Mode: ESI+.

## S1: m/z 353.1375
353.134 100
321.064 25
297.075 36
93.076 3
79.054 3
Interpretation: Ion formula C19H22NaO5+; adduct and structure open. This ion alone may not settle the call. Confidence 0.91. Retention 288 s.
Peak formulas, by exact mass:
79.054: C6H7+
297.075: C15H14NaO5+ (C4H8 lost)
353.134: C19H22NaO5+ (precursor)

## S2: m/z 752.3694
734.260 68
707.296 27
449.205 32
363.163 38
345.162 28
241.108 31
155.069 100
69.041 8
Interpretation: Unknown. Retention 313 s.

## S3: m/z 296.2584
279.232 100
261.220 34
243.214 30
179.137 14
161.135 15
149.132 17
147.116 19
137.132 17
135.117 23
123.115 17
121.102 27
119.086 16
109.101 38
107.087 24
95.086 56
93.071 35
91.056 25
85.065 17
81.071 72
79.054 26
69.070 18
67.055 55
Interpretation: Ion formula C18H34NO2+; adduct and structure open. Confidence 0.98. Retention 320 s.
Peak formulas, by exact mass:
67.055: C5H7+
69.070: C5H9+
79.054: C6H7+
81.071: C6H9+
85.065: C5H9O+
93.071: C7H9+
95.086: C7H11+
107.087: C8H11+
109.101: C8H13+
119.086: C9H11+
121.102: C9H13+
135.117: C10H15+
137.132: C10H17+
147.116: C11H15+
149.132: C11H17+
279.232: C18H31O2+ (NH3 lost)

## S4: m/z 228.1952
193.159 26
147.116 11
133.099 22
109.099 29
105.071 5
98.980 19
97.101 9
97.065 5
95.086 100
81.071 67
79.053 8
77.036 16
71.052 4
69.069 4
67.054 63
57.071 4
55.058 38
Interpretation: Ion formula C13H26NO2+; adduct and structure open. Confidence 1.00. Retention 304 s.
Peak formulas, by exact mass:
67.054: C5H7+
81.071: C6H9+
95.086: C7H11+
97.065: C6H9O+
97.101: C7H13+
105.071: C8H9+
147.116: C11H15+ (C2H11NO2 lost)
193.159: C13H21O+ (H2O + NH3 lost)

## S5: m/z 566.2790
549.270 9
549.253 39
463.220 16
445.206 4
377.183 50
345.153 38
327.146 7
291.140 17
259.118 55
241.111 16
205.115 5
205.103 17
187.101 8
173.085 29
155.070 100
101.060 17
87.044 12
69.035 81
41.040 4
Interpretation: Ion formula C25H44NO13+; adduct and structure open. Confidence 0.94. Retention 304 s.
Peak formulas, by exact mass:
87.044: C4H7O2+
101.060: C5H9O2+
155.070: C8H11O3+
173.085: C11H11NO+•
205.103: C16H13+
241.111: C15H15NO2+•
259.118: C12H19O6+
291.140: C20H19O2+
327.146: C16H23O7+
345.153: C16H25O8+
377.183: C17H29O9+
463.220: C21H35O11+
549.253: C25H41O13+ (NH3 lost)

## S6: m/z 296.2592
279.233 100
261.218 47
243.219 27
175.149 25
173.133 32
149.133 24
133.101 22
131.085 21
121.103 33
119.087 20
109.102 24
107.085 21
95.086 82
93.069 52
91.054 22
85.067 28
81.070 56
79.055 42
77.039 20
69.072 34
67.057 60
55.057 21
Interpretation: Ion formula C18H34NO2+; adduct and structure open. Confidence 0.98. Retention 319 s.
Peak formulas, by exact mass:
77.039: C6H5+
79.055: C6H7+
81.070: C6H9+
91.054: C7H7+
93.069: C7H9+
95.086: C7H11+
107.085: C8H11+
109.102: C8H13+
119.087: C9H11+
131.085: C10H11+
133.101: C10H13+
149.133: C11H17+
279.233: C18H31O2+ (NH3 lost)

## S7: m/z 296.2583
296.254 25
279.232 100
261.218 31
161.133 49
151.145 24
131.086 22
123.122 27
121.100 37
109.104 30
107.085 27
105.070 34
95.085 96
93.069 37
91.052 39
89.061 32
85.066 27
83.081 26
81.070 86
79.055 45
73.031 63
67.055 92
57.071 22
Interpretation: Ion formula C18H34NO2+; adduct and structure open. Confidence 0.99. Retention 300 s.
Peak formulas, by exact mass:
67.055: C5H7+
79.055: C6H7+
81.070: C6H9+
93.069: C7H9+
95.085: C7H11+
105.070: C8H9+
107.085: C8H11+
131.086: C10H11+
161.133: C12H17+
279.232: C18H31O2+ (NH3 lost)

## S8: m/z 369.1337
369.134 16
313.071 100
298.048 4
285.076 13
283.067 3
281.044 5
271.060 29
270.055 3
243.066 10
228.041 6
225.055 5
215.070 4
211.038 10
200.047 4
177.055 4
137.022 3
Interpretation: Ion C21H21O6+, likely [M+H]+ of C21H20O6; structure open. Confidence 0.98. Retention 320 s.
Structure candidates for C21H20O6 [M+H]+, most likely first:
Glycycoumarin, COc1c(CC=C(C)C)c(O)cc2oc(=O)c(-c3ccc(O)cc3O)cc12 (0.29)
Glicoricone, COc1c(CC=C(C)C)c(O)cc(O)c1-c1coc2cc(O)ccc2c1=O (0.08)
7-O-Methylluteone, COc1cc2occ(-c3ccc(O)cc3O)c(=O)c2c(O)c1CC=C(C)C (0.06)
COc1cc(O)c(CC=C(C)C)c(O)c1-c1coc2cc(O)ccc2c1=O (in silico) (0.05)
COc1cc(-c2coc3c(CC=C(C)C)c(O)ccc3c2=O)c(O)cc1O (in silico) (0.04)
not listed (0.48)
Peak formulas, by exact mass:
211.038: C13H7O3+
225.055: C14H9O3+
243.066: C14H11O4+
271.060: C15H11O5+ (C6H10O lost)
281.044: C16H9O5+ (C5H12O lost)
285.076: C16H13O5+ (C5H8O lost)
313.071: C17H13O6+ (C4H8 lost)
369.134: C21H21O6+ (precursor)

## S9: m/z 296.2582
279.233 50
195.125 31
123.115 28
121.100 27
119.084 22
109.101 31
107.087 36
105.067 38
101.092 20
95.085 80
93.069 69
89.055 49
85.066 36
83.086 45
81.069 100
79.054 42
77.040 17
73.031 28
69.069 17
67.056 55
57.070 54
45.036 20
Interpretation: Ion formula C18H34NO2+; adduct and structure open. Confidence 0.98. Retention 301 s.
Peak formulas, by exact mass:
57.070: C4H9+
69.069: C5H9+
77.040: C6H5+
79.054: C6H7+
81.069: C6H9+
83.086: C6H11+
93.069: C7H9+
95.085: C7H11+
107.087: C8H11+
109.101: C8H13+
121.100: C9H13+
279.233: C18H31O2+ (NH3 lost)

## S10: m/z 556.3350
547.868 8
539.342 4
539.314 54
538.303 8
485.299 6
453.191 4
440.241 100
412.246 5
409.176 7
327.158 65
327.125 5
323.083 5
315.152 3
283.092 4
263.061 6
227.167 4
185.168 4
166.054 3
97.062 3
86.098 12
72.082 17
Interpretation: Not annotated. Retention 282 s.

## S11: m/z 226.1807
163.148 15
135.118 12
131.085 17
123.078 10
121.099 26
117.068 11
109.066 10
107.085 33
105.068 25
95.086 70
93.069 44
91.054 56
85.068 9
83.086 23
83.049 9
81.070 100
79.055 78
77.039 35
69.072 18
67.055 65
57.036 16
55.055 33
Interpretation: Ion formula C13H24NO2+; adduct and structure open. Confidence 1.00. Retention 287 s.
Peak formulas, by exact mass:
77.039: C6H5+
79.055: C6H7+
81.070: C6H9+
83.049: C5H7O+
83.086: C6H11+
91.054: C7H7+
95.086: C7H11+
107.085: C8H11+
109.066: C7H9O+
135.118: C10H15+ (C3H9NO2 lost)
163.148: C12H19+ (CH5NO2 lost)

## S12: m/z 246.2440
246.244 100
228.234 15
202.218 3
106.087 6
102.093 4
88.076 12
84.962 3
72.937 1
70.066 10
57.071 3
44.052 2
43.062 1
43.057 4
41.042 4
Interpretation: Ion formula C14H32NO2+; adduct and structure open. Confidence 1.00. Retention 289 s.
Peak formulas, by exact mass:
202.218: C12H28NO+ (C2H4O lost)
228.234: C14H30NO+ (H2O lost)
246.244: C14H32NO2+ (precursor)

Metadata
Source given for the study: unidentified soil organisms
Mass spectrometer: TripleTOF 5600
Study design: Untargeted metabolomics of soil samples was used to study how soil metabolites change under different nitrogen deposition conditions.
Run details: material: soil; method: positive mode, TripleTOF 5600
Title: Nitrogen deposition soil samples
